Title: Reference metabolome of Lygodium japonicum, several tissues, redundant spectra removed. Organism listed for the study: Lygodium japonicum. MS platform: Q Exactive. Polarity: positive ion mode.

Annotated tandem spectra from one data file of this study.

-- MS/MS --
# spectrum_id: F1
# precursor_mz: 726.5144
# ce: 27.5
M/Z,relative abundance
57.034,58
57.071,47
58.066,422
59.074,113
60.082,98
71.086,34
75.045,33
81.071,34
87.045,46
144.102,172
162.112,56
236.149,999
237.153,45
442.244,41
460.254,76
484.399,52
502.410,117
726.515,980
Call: Unknown.

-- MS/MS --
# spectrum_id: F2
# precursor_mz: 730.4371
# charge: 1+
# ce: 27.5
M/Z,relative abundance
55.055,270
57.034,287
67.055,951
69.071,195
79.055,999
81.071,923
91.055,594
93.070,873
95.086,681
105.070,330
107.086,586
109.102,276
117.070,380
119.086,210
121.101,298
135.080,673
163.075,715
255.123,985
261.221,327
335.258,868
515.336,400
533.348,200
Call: Ion C37H64NO13+, likely [M+NH4]+ of C37H60O13; structure open. Estimated probability 0.91.
Peak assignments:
55.055 C4H7+
57.034 C3H5O+
67.055 C5H7+
69.071 C5H9+
79.055 C6H7+
81.071 C6H9+
91.055 C7H7+
93.070 C7H9+
95.086 C7H11+
105.070 C8H9+
107.086 C8H11+
109.102 C8H13+
117.070 C9H9+
119.086 C9H11+
121.101 C9H13+
135.080 C9H11O+
163.075 C10H11O2+
255.123 C13H19O5+
335.258 C21H35O3+
533.348 C31H49O7+

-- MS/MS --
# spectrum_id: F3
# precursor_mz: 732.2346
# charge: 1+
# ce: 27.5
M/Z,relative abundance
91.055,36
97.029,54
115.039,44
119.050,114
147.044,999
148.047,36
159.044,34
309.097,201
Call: Ion formula probably C31H42NO19+. Estimated probability 0.63.
Peak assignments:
97.029 C5H5O2+
115.039 C5H7O3+
119.050 C8H7O+
147.044 C9H7O2+
309.097 C15H17O7+

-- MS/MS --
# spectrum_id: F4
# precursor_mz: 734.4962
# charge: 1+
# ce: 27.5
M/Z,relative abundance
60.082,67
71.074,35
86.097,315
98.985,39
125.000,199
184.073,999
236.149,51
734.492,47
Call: Ion C38H73NO10P+, likely [M+H]+ of C38H72NO10P; structure open. Likely class: Glycerophospholipids. Estimated probability 0.93.
Peak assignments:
60.082 C3H10N+
86.097 C5H12N+
125.000 C2H6O4P+
184.073 C5H15NO4P+
236.149 C10H22NO5+
734.492 precursor

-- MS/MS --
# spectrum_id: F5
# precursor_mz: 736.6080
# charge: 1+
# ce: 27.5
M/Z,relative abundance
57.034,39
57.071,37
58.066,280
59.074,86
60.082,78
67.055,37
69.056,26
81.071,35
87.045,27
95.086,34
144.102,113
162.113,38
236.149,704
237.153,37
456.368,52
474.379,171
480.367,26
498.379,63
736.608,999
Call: DGTS 34:2, C44H81NO7, [M+H]+; DGTS or DGTA betaine lipid by its class-specific fragments.
Peak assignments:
57.034 C3H5O+
57.071 C4H9+
58.066 C3H8N+
67.055 C5H7+
81.071 C6H9+
95.086 C7H11+
144.102 C7H14NO2+
162.113 C7H16NO3+
236.149 C10H22NO5+
474.379 C26H52NO6+
498.379 C28H52NO6+
736.608 precursor

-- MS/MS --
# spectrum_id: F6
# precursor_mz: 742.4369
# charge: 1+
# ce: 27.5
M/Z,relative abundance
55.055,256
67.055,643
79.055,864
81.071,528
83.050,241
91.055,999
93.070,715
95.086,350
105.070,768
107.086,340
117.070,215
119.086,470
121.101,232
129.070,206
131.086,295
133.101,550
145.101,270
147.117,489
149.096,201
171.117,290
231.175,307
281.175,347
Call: Ion C38H64NO13+, likely [M+NH4]+ of C38H60O13; structure open. Estimated probability 0.83.
Peak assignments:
55.055 C4H7+
67.055 C5H7+
79.055 C6H7+
81.071 C6H9+
83.050 C5H7O+
91.055 C7H7+
93.070 C7H9+
95.086 C7H11+
105.070 C8H9+
107.086 C8H11+
117.070 C9H9+
119.086 C9H11+
121.101 C9H13+
129.070 C10H9+
131.086 C10H11+
133.101 C10H13+
145.101 C11H13+
147.117 C11H15+
149.096 C10H13O+
171.117 C13H15+
231.175 C16H23O+
281.175 C16H25O4+

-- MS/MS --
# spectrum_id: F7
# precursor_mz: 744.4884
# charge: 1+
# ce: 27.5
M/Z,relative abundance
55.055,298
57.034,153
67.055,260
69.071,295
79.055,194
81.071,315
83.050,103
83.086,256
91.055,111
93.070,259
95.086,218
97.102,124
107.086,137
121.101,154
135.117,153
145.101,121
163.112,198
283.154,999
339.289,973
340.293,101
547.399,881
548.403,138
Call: Ion C39H70NO12+, likely [M+NH4]+ of C39H66O12; structure open. Estimated probability 0.93.
Peak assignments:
55.055 C4H7+
57.034 C3H5O+
67.055 C5H7+
69.071 C5H9+
79.055 C6H7+
81.071 C6H9+
83.050 C5H7O+
83.086 C6H11+
91.055 C7H7+
93.070 C7H9+
95.086 C7H11+
97.102 C7H13+
107.086 C8H11+
121.101 C9H13+
135.117 C10H15+
145.101 C11H13+
163.112 C11H15O+
283.154 C15H23O5+
339.289 C21H39O3+
547.399 C33H55O6+

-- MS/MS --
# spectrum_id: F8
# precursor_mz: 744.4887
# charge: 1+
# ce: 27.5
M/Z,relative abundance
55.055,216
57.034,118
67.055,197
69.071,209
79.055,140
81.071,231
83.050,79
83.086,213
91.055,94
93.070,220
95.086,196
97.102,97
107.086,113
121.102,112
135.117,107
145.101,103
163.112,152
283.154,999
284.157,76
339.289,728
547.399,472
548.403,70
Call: Ion C39H70NO12+, likely [M+NH4]+ of C39H66O12; structure open. Estimated probability 0.93.
Peak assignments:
55.055 C4H7+
57.034 C3H5O+
67.055 C5H7+
69.071 C5H9+
79.055 C6H7+
81.071 C6H9+
83.050 C5H7O+
83.086 C6H11+
91.055 C7H7+
93.070 C7H9+
95.086 C7H11+
97.102 C7H13+
107.086 C8H11+
121.102 C9H13+
135.117 C10H15+
145.101 C11H13+
163.112 C11H15O+
283.154 C15H23O5+
339.289 C21H39O3+
547.399 C33H55O6+

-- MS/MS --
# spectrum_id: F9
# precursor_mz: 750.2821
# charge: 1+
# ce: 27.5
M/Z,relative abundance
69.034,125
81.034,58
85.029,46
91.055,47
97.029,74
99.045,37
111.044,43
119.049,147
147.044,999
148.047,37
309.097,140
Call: Ion C32H48NO19+, likely [M+NH4]+ of C32H44O19; structure open. Estimated probability 0.85.
Peak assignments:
69.034 C4H5O+
81.034 C5H5O+
85.029 C4H5O2+
91.055 C7H7+
97.029 C5H5O2+
111.044 C6H7O2+
119.049 C8H7O+
147.044 C9H7O2+
309.097 C15H17O7+

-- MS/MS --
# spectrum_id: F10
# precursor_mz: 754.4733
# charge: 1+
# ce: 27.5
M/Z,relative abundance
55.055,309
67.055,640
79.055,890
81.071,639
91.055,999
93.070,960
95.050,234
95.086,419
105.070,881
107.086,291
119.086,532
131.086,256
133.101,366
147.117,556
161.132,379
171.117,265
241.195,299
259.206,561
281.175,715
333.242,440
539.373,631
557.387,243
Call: The ion is best explained as C40H68NO12+.
Peak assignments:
55.055 C4H7+
67.055 C5H7+
79.055 C6H7+
81.071 C6H9+
91.055 C7H7+
93.070 C7H9+
95.050 C6H7O+
95.086 C7H11+
105.070 C8H9+
107.086 C8H11+
119.086 C9H11+
131.086 C10H11+
133.101 C10H13+
147.117 C11H15+
161.132 C12H17+
171.117 C13H15+
241.195 C18H25+
259.206 C18H27O+
281.175 C16H25O4+
333.242 C21H33O3+
557.387 C37H51NO3+•

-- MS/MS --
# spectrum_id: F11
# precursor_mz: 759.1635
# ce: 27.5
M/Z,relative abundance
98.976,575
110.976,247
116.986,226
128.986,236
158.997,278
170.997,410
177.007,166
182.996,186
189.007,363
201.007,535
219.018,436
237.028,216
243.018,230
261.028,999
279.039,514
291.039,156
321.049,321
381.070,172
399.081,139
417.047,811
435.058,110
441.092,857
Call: No confident match or formula.

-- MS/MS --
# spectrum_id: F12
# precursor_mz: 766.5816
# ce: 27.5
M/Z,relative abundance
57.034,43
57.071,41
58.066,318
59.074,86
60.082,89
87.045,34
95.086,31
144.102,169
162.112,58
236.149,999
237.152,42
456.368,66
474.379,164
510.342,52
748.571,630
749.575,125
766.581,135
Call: No annotation.

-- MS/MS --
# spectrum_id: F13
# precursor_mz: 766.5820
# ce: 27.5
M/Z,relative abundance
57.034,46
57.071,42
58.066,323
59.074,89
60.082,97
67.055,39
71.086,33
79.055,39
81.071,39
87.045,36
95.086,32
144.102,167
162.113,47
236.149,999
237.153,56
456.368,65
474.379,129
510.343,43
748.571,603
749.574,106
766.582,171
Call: Unassigned.

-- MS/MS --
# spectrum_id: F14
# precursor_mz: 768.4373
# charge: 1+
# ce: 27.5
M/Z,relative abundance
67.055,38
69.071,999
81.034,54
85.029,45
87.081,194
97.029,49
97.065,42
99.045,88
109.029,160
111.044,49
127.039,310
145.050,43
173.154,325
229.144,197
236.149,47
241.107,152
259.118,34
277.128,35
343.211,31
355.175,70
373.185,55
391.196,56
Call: Ion C36H66NO16+, likely [M+NH4]+ of C36H62O16; structure open. Likely class: Peptidomimetics. Estimated probability 0.99.
Peak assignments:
69.071 C5H9+
81.034 C5H5O+
85.029 C4H5O2+
87.081 C5H11O+
97.029 C5H5O2+
97.065 C6H9O+
99.045 C5H7O2+
109.029 C6H5O2+
111.044 C6H7O2+
127.039 C6H7O3+
145.050 C6H9O4+
173.154 C10H21O2+
229.144 C12H21O4+
236.149 C10H22NO5+
241.107 C12H17O5+
355.175 C18H27O7+
391.196 C18H31O9+
Chance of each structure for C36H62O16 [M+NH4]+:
CCC(C)C(O)C(=O)OC(C(=O)OC(C(=O)OC(C(=O)OC(C(=O)OCC(O)C(O)C(O)C(=O)CO)C(C)CC)C(C)CC)C(C)CC)C(C)CC (in silico) 0.16
other 0.84

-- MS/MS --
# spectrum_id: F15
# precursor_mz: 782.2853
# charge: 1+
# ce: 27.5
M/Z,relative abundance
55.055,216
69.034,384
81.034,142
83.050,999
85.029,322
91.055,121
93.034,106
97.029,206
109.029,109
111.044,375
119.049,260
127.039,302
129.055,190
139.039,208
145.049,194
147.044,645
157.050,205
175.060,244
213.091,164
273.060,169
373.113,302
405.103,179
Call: Ion C36H48NO18+, likely [M+NH4]+ of C36H44O18; structure open. Estimated probability 0.94.
Peak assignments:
55.055 C4H7+
69.034 C4H5O+
81.034 C5H5O+
83.050 C5H7O+
85.029 C4H5O2+
91.055 C7H7+
93.034 C6H5O+
97.029 C5H5O2+
109.029 C6H5O2+
111.044 C6H7O2+
119.049 C8H7O+
127.039 C6H7O3+
129.055 C6H9O3+
139.039 C7H7O3+
145.049 C6H9O4+
147.044 C9H7O2+
157.050 C7H9O4+
175.060 C7H11O5+
213.091 C14H13O2+
273.060 C11H13O8+
373.113 C16H21O10+
405.103 C16H21O12+

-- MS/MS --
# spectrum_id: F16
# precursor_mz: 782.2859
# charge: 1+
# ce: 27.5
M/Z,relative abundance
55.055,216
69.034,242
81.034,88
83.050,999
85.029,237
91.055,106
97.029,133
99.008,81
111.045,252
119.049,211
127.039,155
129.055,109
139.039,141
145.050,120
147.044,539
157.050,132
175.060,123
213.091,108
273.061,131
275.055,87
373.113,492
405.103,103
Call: Ion C36H48NO18+, likely [M+NH4]+ of C36H44O18; structure open. Estimated probability 0.94.
Peak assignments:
55.055 C4H7+
69.034 C4H5O+
81.034 C5H5O+
83.050 C5H7O+
85.029 C4H5O2+
91.055 C7H7+
97.029 C5H5O2+
99.008 C4H3O3+
111.045 C6H7O2+
119.049 C8H7O+
127.039 C6H7O3+
129.055 C6H9O3+
139.039 C7H7O3+
145.050 C6H9O4+
147.044 C9H7O2+
157.050 C7H9O4+
175.060 C7H11O5+
213.091 C14H13O2+
273.061 C11H13O8+
275.055 C14H11O6+
373.113 C16H21O10+
405.103 C16H21O12+

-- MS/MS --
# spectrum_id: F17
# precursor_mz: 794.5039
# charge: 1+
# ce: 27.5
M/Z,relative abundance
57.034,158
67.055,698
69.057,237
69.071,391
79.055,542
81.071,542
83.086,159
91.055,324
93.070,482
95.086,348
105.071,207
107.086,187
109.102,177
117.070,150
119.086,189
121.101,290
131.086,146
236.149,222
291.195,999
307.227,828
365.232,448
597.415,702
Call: Composition C43H72NO12+; not identified further. Estimated probability 0.95.
Peak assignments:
57.034 C3H5O+
67.055 C5H7+
69.071 C5H9+
79.055 C6H7+
81.071 C6H9+
83.086 C6H11+
91.055 C7H7+
93.070 C7H9+
95.086 C7H11+
105.071 C8H9+
107.086 C8H11+
109.102 C8H13+
117.070 C9H9+
119.086 C9H11+
121.101 C9H13+
131.086 C10H11+
236.149 C10H22NO5+
291.195 C18H27O3+
307.227 C19H31O3+
597.415 C37H57O6+

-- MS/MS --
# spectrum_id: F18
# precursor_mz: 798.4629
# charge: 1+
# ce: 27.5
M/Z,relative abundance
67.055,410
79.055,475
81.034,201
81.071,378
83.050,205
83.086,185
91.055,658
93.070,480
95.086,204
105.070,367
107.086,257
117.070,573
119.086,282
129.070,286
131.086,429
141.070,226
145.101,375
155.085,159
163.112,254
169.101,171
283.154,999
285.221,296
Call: Ion C41H68NO14+, likely [M+NH4]+ of C41H64O14; structure open. Estimated probability 0.76.
Peak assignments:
67.055 C5H7+
79.055 C6H7+
81.034 C5H5O+
81.071 C6H9+
83.050 C5H7O+
83.086 C6H11+
91.055 C7H7+
93.070 C7H9+
95.086 C7H11+
105.070 C8H9+
107.086 C8H11+
117.070 C9H9+
119.086 C9H11+
129.070 C10H9+
131.086 C10H11+
141.070 C11H9+
145.101 C11H13+
155.085 C12H11+
163.112 C11H15O+
169.101 C13H13+
283.154 C15H23O5+
285.221 C20H29O+

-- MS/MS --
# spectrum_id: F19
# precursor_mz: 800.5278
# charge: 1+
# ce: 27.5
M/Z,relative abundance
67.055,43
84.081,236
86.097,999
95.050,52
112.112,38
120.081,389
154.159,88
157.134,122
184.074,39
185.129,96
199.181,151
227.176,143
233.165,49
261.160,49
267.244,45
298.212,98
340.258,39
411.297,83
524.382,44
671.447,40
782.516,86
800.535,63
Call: Ion C42H70N7O8+, likely [M+H]+ of C42H69N7O8; structure open. Estimated probability 0.97.
Peak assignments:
67.055 C5H7+
84.081 C5H10N+
86.097 C5H12N+
95.050 C6H7O+
120.081 C8H10N+
154.159 C10H20N+
157.134 C8H17N2O+
185.129 C9H17N2O2+
199.181 C11H23N2O+
227.176 C12H23N2O2+
233.165 C14H21N2O+
261.160 C15H21N2O2+
267.244 C16H31N2O+
524.382 C27H50N5O5+
800.535 precursor

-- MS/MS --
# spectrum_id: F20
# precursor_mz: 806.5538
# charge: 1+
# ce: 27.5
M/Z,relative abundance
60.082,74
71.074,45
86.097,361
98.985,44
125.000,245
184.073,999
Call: Composition C42H81NO11P+; not identified further. Likely class: Glycerophospholipids. Estimated probability 0.96.
Peak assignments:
60.082 C3H10N+
86.097 C5H12N+
98.985 H4O4P+
125.000 C2H6O4P+
184.073 C5H15NO4P+

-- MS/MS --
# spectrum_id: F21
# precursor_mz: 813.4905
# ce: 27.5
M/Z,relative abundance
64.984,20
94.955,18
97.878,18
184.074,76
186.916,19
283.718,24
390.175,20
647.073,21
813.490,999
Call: Not annotated.

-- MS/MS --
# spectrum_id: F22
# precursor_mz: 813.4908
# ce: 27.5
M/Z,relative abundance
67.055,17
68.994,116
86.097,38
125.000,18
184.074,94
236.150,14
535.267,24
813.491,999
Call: No annotation.

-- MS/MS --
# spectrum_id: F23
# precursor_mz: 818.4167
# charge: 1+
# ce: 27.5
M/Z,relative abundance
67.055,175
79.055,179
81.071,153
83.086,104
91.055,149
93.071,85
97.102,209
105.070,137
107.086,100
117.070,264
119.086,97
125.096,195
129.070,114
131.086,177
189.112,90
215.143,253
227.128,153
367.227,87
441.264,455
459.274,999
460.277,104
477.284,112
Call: Ion C39H64NO17+, likely [M+NH4]+ of C39H60O17; structure open. Estimated probability 0.95.
Peak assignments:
67.055 C5H7+
79.055 C6H7+
81.071 C6H9+
83.086 C6H11+
91.055 C7H7+
93.071 C7H9+
97.102 C7H13+
105.070 C8H9+
107.086 C8H11+
117.070 C9H9+
119.086 C9H11+
125.096 C8H13O+
129.070 C10H9+
131.086 C10H11+
189.112 C9H17O4+
215.143 C15H19O+
227.128 C12H19O4+
367.227 C24H31O3+
441.264 C27H37O5+
459.274 C27H39O6+
477.284 C27H41O7+

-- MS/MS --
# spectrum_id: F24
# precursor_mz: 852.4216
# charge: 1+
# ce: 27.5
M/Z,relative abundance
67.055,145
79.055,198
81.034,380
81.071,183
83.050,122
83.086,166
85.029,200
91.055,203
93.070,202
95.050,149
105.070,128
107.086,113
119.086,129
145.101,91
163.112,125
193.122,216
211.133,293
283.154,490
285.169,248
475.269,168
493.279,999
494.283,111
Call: Ion C39H66NO19+, likely [M+NH4]+ of C39H62O19; structure open. Estimated probability 0.94.
Peak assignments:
67.055 C5H7+
79.055 C6H7+
81.034 C5H5O+
81.071 C6H9+
83.050 C5H7O+
83.086 C6H11+
85.029 C4H5O2+
91.055 C7H7+
93.070 C7H9+
95.050 C6H7O+
105.070 C8H9+
107.086 C8H11+
119.086 C9H11+
145.101 C11H13+
163.112 C11H15O+
193.122 C12H17O2+
211.133 C12H19O3+
283.154 C15H23O5+
285.169 C15H25O5+
475.269 C27H39O7+
493.279 C27H41O8+

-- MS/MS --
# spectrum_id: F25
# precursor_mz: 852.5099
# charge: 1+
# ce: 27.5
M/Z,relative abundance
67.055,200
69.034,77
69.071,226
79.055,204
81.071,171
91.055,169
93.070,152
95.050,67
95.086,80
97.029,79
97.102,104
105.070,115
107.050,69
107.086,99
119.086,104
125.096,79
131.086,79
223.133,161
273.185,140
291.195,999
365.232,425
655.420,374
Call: Ion C45H74NO14+, likely [M+NH4]+ of C45H70O14; structure open. Estimated probability 0.92.
Peak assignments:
67.055 C5H7+
69.034 C4H5O+
69.071 C5H9+
79.055 C6H7+
81.071 C6H9+
91.055 C7H7+
93.070 C7H9+
95.050 C6H7O+
95.086 C7H11+
97.029 C5H5O2+
97.102 C7H13+
105.070 C8H9+
107.050 C7H7O+
107.086 C8H11+
119.086 C9H11+
125.096 C8H13O+
131.086 C10H11+
223.133 C13H19O3+
273.185 C18H25O2+
291.195 C18H27O3+
365.232 C21H33O5+
